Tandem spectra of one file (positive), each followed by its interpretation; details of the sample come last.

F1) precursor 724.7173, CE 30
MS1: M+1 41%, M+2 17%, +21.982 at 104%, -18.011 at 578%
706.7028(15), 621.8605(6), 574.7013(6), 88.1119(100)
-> Ion formula C46H94NO4+; adduct and structure open. Retention time: 1209 s.

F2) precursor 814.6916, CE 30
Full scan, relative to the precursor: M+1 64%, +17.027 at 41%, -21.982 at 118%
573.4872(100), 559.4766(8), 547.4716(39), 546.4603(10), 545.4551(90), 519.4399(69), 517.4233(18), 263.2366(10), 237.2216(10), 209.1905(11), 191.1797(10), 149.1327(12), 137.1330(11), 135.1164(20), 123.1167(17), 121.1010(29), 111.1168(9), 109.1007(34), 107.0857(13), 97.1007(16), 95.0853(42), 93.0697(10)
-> Tentative composition C51H92NO6+. Retention time: 1205 s.
Peaks: 573.4872 = C37H65O4+ | 547.4716 = C35H63O4+ | 545.4551 = C35H61O4+ | 519.4399 = C33H59O4+ | 517.4233 = C33H57O4+ | 263.2366 = C18H31O+ | 237.2216 = C16H29O+ | 209.1905 = C14H25O+ | 191.1797 = C14H23+ | 149.1327 = C11H17+ | 137.1330 = C10H17+ | 135.1164 = C10H15+ | 123.1167 = C9H15+ | 121.1010 = C9H13+ | 111.1168 = C8H15+ | 109.1007 = C8H13+ | 107.0857 = C8H11+ | 97.1007 = C7H13+ | 95.0853 = C7H11+ | 93.0697 = C7H9+

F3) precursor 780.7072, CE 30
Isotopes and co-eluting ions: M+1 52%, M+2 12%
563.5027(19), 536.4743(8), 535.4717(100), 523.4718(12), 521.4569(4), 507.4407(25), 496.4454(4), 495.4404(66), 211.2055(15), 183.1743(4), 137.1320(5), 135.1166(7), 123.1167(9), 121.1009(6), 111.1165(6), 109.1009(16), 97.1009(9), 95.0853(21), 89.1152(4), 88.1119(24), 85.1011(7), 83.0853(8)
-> Ion formula C48H94NO6+; adduct and structure open. Retention time: 1238 s.
Peaks: 563.5027 = C36H67O4+ | 535.4717 = C34H63O4+ | 523.4718 = C33H63O4+ | 521.4569 = C33H61O4+ | 507.4407 = C32H59O4+ | 495.4404 = C31H59O4+ | 211.2055 = C14H27O+ | 183.1743 = C12H23O+ | 137.1320 = C10H17+ | 135.1166 = C10H15+ | 123.1167 = C9H15+ | 121.1009 = C9H13+ | 111.1165 = C8H15+ | 109.1009 = C8H13+ | 97.1009 = C7H13+ | 95.0853 = C7H11+ | 85.1011 = C6H13+ | 83.0853 = C6H11+

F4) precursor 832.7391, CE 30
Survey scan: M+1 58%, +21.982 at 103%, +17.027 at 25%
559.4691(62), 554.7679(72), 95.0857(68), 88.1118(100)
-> Ion formula C52H98NO6+; adduct and structure open. Retention time: 1221 s.
Peaks: 95.0857 = C7H11+

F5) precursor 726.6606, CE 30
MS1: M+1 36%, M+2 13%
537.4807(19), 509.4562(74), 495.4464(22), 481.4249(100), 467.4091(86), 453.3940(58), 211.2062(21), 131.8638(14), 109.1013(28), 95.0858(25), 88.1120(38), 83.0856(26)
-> Ion formula C44H88NO6+; adduct and structure open. Retention time: 1208 s.
Peaks: 509.4562 = C32H61O4+ | 481.4249 = C30H57O4+ | 467.4091 = C29H55O4+ | 453.3940 = C28H53O4+ | 211.2062 = C14H27O+ | 109.1013 = C8H13+ | 95.0858 = C7H11+ | 83.0856 = C6H11+

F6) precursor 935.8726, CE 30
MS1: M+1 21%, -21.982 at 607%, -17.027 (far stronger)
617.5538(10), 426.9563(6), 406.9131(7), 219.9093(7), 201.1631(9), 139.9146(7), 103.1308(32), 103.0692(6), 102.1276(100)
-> Ion formula C58H115N2O6+; adduct and structure open. Another ion of the same compound would help confirm this. Retention time: 1257 s.
Peaks: 201.1631 = C15H21+ | 102.1276 = C6H16N+

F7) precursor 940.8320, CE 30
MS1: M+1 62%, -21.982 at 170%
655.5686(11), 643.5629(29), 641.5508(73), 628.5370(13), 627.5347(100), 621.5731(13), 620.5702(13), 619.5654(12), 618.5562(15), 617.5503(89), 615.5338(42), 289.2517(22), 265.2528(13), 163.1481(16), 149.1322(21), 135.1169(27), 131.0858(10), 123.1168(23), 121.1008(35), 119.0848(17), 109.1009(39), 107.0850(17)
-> Likely formula C60H106O6 ([M+NH4]+, ion C60H110NO6+). Retention time: 1266 s.
Peaks: 643.5629 = C42H75O4+ | 641.5508 = C42H73O4+ | 627.5347 = C41H71O4+ | 619.5654 = C40H75O4+ | 617.5503 = C40H73O4+ | 615.5338 = C40H71O4+ | 289.2517 = C20H33O+ | 265.2528 = C18H33O+ | 163.1481 = C12H19+ | 149.1322 = C11H17+ | 135.1169 = C10H15+ | 131.0858 = C10H11+ | 123.1168 = C9H15+ | 121.1008 = C9H13+ | 119.0848 = C9H11+ | 109.1009 = C8H13+ | 107.0850 = C8H11+

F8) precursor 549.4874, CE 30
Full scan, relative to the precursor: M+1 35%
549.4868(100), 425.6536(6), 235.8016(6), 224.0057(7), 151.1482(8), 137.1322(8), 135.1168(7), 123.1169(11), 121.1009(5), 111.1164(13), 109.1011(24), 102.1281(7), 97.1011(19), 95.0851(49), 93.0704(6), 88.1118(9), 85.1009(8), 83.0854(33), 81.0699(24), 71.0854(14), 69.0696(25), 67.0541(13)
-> Likely formula C35H66O5 ([M+H-H2O]+, ion C35H65O4+). Class: Glycerolipids. Retention time: 1254 s.
Peaks: 549.4868 = C35H65O4+ precursor | 151.1482 = C11H19+ | 137.1322 = C10H17+ | 135.1168 = C10H15+ | 123.1169 = C9H15+ | 121.1009 = C9H13+ | 111.1164 = C8H15+ | 109.1011 = C8H13+ | 97.1011 = C7H13+ | 95.0851 = C7H11+ | 93.0704 = C7H9+ | 85.1009 = C6H13+ | 83.0854 = C6H11+ | 81.0699 = C6H9+ | 71.0854 = C5H11+ | 69.0696 = C5H9+ | 67.0541 = C5H7+

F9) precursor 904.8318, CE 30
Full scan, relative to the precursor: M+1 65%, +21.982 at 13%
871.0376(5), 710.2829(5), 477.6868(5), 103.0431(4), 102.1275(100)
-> Ion formula C57H110NO6+; adduct and structure open. Retention time: 1252 s.

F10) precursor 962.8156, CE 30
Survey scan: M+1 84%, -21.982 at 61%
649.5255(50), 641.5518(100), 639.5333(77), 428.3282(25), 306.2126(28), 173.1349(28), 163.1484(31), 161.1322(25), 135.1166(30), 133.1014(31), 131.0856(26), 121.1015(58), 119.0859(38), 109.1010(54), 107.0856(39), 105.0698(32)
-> Ion formula C62H108NO6+; adduct and structure open. Class: Glycerolipids. Retention time: 1251 s.
Peaks: 649.5255 = C39H71NO6+• | 641.5518 = C45H71NO+• | 639.5333 = C42H71O4+ | 428.3282 = C28H44O3+• | 163.1484 = C12H19+ | 161.1322 = C12H17+ | 135.1166 = C10H15+ | 133.1014 = C10H13+ | 131.0856 = C10H11+ | 121.1015 = C9H13+ | 119.0859 = C9H11+ | 109.1010 = C8H13+ | 107.0856 = C8H11+ | 105.0698 = C8H9+

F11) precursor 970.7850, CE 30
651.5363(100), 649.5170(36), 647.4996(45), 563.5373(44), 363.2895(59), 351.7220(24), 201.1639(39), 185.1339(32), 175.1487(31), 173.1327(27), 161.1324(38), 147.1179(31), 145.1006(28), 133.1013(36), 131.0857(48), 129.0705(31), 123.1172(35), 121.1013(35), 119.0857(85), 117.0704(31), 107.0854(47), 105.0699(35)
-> Ion formula C63H104NO6+; adduct and structure open. Retention time: 1217 s.
Peaks: 651.5363 = C46H69NO+• | 649.5170 = C43H69O4+ | 563.5373 = C37H71O3+ | 363.2895 = C23H39O3+ | 201.1639 = C15H21+ | 175.1487 = C13H19+ | 173.1327 = C13H17+ | 161.1324 = C12H17+ | 145.1006 = C11H13+ | 133.1013 = C10H13+ | 131.0857 = C10H11+ | 129.0705 = C10H9+ | 123.1172 = C9H15+ | 121.1013 = C9H13+ | 119.0857 = C9H11+ | 117.0704 = C9H9+ | 107.0854 = C8H11+ | 105.0699 = C8H9+

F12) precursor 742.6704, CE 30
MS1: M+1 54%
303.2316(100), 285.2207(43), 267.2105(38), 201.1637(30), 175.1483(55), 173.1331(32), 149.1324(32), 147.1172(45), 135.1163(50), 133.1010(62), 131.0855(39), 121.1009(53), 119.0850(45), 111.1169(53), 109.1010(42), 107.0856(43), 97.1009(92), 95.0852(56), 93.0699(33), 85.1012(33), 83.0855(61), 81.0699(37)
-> Likely formula C48H84O4 ([M+NH4]+, ion C48H88NO4+). Retention time: 1198 s.
Peaks: 303.2316 = C20H31O2+ | 285.2207 = C20H29O+ | 267.2105 = C20H27+ | 201.1637 = C15H21+ | 175.1483 = C13H19+ | 173.1331 = C13H17+ | 149.1324 = C11H17+ | 147.1172 = C11H15+ | 135.1163 = C10H15+ | 133.1010 = C10H13+ | 131.0855 = C10H11+ | 121.1009 = C9H13+ | 119.0850 = C9H11+ | 111.1169 = C8H15+ | 109.1010 = C8H13+ | 107.0856 = C8H11+ | 97.1009 = C7H13+ | 95.0852 = C7H11+ | 93.0699 = C7H9+ | 85.1012 = C6H13+ | 83.0855 = C6H11+ | 81.0699 = C6H9+

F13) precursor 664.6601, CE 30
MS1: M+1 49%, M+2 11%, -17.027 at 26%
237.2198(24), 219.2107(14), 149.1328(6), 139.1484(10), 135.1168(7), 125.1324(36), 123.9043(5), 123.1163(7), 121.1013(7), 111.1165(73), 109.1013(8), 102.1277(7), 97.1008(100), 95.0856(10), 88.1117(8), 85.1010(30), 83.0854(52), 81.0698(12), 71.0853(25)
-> Tentative composition C43H86NO3+. Retention time: 1198 s.
Peaks: 219.2107 = C16H27+ | 149.1328 = C11H17+ | 139.1484 = C10H19+ | 135.1168 = C10H15+ | 125.1324 = C9H17+ | 123.1163 = C9H15+ | 121.1013 = C9H13+ | 111.1165 = C8H15+ | 109.1013 = C8H13+ | 97.1008 = C7H13+ | 95.0856 = C7H11+ | 85.1010 = C6H13+ | 83.0854 = C6H11+ | 81.0698 = C6H9+ | 71.0853 = C5H11+

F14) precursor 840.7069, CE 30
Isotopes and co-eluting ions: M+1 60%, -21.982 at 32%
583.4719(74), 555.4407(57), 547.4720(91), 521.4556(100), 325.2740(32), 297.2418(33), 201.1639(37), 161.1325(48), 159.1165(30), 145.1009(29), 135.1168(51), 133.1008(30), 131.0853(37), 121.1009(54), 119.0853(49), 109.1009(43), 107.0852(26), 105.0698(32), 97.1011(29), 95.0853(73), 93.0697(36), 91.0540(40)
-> [M+NH4]+ of TG 50:6, C53H90O6 (rule-based lipid annotation). Only the total of carbons and double bonds is known. Retention time: 1205 s.
Peaks: 583.4719 = C38H63O4+ | 555.4407 = C36H59O4+ | 547.4720 = C35H63O4+ | 521.4556 = C33H61O4+ | 325.2740 = C20H37O3+ | 297.2418 = C18H33O3+ | 201.1639 = C15H21+ | 161.1325 = C12H17+ | 159.1165 = C12H15+ | 145.1009 = C11H13+ | 135.1168 = C10H15+ | 133.1008 = C10H13+ | 131.0853 = C10H11+ | 121.1009 = C9H13+ | 119.0853 = C9H11+ | 109.1009 = C8H13+ | 107.0852 = C8H11+ | 105.0698 = C8H9+ | 97.1011 = C7H13+ | 95.0853 = C7H11+ | 93.0697 = C7H9+ | 91.0540 = C7H7+

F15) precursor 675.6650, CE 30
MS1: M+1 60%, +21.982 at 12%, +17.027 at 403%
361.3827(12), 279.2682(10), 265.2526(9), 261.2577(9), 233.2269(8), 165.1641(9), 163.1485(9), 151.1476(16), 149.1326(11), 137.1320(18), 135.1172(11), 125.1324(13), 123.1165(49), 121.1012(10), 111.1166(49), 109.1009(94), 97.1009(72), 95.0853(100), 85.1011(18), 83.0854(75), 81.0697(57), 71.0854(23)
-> Tentative composition C45H87O3+. Another ion of the same compound would help confirm this. Retention time: 1225 s.
Peaks: 361.3827 = C26H49+ | 279.2682 = C19H35O+ | 265.2526 = C18H33O+ | 261.2577 = C19H33+ | 233.2269 = C17H29+ | 165.1641 = C12H21+ | 163.1485 = C12H19+ | 151.1476 = C11H19+ | 149.1326 = C11H17+ | 137.1320 = C10H17+ | 135.1172 = C10H15+ | 125.1324 = C9H17+ | 123.1165 = C9H15+ | 121.1012 = C9H13+ | 111.1166 = C8H15+ | 109.1009 = C8H13+ | 97.1009 = C7H13+ | 95.0853 = C7H11+ | 85.1011 = C6H13+ | 83.0854 = C6H11+ | 81.0697 = C6H9+ | 71.0854 = C5H11+

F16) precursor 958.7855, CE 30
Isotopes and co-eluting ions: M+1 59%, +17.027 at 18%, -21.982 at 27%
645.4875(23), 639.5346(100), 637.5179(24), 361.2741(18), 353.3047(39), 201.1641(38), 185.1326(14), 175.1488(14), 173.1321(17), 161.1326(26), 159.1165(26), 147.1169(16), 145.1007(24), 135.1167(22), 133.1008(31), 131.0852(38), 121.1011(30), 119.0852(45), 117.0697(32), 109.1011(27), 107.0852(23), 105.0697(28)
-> triacylglycerol; TG 59:10; C62H100O6; [M+NH4]+. Sum composition; the individual chains are not resolved. Retention time: 1229 s.
Peaks: 645.4875 = C43H65O4+ | 639.5346 = C42H71O4+ | 637.5179 = C42H69O4+ | 361.2741 = C23H37O3+ | 353.3047 = C22H41O3+ | 201.1641 = C15H21+ | 185.1326 = C14H17+ | 175.1488 = C13H19+ | 173.1321 = C13H17+ | 161.1326 = C12H17+ | 159.1165 = C12H15+ | 147.1169 = C11H15+ | 145.1007 = C11H13+ | 135.1167 = C10H15+ | 133.1008 = C10H13+ | 131.0852 = C10H11+ | 121.1011 = C9H13+ | 119.0852 = C9H11+ | 117.0697 = C9H9+ | 109.1011 = C8H13+ | 107.0852 = C8H11+ | 105.0697 = C8H9+

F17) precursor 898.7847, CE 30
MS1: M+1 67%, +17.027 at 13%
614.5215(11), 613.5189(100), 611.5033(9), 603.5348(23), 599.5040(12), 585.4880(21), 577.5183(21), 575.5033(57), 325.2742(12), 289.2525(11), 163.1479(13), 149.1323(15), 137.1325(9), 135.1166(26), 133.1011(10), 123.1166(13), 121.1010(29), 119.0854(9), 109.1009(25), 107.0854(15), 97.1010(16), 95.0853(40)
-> triacylglycerol; TG 54:5; C57H100O6; [M+NH4]+. Retention time: 1252 s.
Peaks: 613.5189 = C40H69O4+ | 611.5033 = C40H67O4+ | 603.5348 = C39H71O4+ | 599.5040 = C39H67O4+ | 585.4880 = C38H65O4+ | 577.5183 = C37H69O4+ | 575.5033 = C37H67O4+ | 289.2525 = C20H33O+ | 163.1479 = C12H19+ | 149.1323 = C11H17+ | 137.1325 = C10H17+ | 135.1166 = C10H15+ | 133.1011 = C10H13+ | 123.1166 = C9H15+ | 121.1010 = C9H13+ | 119.0854 = C9H11+ | 109.1009 = C8H13+ | 107.0854 = C8H11+ | 97.1010 = C7H13+ | 95.0853 = C7H11+

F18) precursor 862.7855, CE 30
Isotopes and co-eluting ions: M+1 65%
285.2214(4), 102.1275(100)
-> Ion formula C54H104NO6+; adduct and structure open. Retention time: 1218 s.
Peaks: 285.2214 = C20H29O+

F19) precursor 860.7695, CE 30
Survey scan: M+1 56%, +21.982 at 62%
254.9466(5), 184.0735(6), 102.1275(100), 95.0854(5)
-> Ion formula C54H102NO6+; adduct and structure open. Retention time: 1208 s.
Peaks: 95.0854 = C7H11+

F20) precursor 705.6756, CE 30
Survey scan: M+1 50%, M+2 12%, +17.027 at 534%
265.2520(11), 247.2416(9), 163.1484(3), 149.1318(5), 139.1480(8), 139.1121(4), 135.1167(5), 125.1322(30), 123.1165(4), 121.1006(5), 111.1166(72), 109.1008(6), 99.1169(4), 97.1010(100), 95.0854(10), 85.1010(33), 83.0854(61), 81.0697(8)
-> Tentative composition C46H89O4+. Retention time: 1243 s.
Peaks: 265.2520 = C18H33O+ | 247.2416 = C18H31+ | 149.1318 = C11H17+ | 139.1480 = C10H19+ | 135.1167 = C10H15+ | 125.1322 = C9H17+ | 123.1165 = C9H15+ | 121.1006 = C9H13+ | 111.1166 = C8H15+ | 109.1008 = C8H13+ | 97.1010 = C7H13+ | 95.0854 = C7H11+ | 85.1010 = C6H13+ | 83.0854 = C6H11+ | 81.0697 = C6H9+

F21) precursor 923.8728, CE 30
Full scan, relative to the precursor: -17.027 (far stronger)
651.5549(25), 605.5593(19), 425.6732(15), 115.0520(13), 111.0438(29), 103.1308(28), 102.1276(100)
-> Ion formula C57H115N2O6+; adduct and structure open. Another ion of the same compound would help confirm this. Retention time: 1263 s.
Peaks: 111.0438 = C6H7O2+ | 102.1276 = C6H16N+

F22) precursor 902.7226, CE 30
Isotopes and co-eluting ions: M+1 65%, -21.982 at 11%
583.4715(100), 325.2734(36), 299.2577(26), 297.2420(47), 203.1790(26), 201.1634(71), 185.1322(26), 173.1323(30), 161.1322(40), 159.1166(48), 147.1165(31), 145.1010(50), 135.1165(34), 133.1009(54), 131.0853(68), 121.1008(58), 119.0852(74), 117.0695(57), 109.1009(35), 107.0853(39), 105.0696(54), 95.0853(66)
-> Level 3: TG 55:10 | C58H92O6 | [M+NH4]+. Retention time: 1189 s.
Peaks: 583.4715 = C38H63O4+ | 325.2734 = C20H37O3+ | 299.2577 = C18H35O3+ | 297.2420 = C18H33O3+ | 203.1790 = C15H23+ | 201.1634 = C15H21+ | 185.1322 = C14H17+ | 173.1323 = C13H17+ | 161.1322 = C12H17+ | 159.1166 = C12H15+ | 147.1165 = C11H15+ | 145.1010 = C11H13+ | 135.1165 = C10H15+ | 133.1009 = C10H13+ | 131.0853 = C10H11+ | 121.1008 = C9H13+ | 119.0852 = C9H11+ | 117.0695 = C9H9+ | 109.1009 = C8H13+ | 107.0853 = C8H11+ | 105.0696 = C8H9+ | 95.0853 = C7H11+

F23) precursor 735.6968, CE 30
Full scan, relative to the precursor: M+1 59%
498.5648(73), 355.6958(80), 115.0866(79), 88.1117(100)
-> Ion formula C46H91N2O4+; adduct and structure open. Another ion of the same compound would help confirm this. Retention time: 1225 s.
Peaks: 115.0866 = C5H11N2O+ | 88.1117 = C5H14N+

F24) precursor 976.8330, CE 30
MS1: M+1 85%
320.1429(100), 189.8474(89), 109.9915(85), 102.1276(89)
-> Ion formula C63H110NO6+; adduct and structure open. Retention time: 1222 s.
Peaks: 320.1429 = C24H18N+

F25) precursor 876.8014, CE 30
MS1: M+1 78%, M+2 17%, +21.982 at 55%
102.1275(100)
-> Ion formula C55H106NO6+; adduct and structure open. Retention time: 1225 s.

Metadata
Organism: Caenorhabditis elegans
MS platform: Thermo Orbitrap ID-X Tribrid
Genotype: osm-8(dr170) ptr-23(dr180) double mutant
Method: positive mode lipidomics, C18
Time: day 1 adult
Material: whole worms (day 1 adults)
Medium: NGM plates with OP50, 51 mM NaCl
Run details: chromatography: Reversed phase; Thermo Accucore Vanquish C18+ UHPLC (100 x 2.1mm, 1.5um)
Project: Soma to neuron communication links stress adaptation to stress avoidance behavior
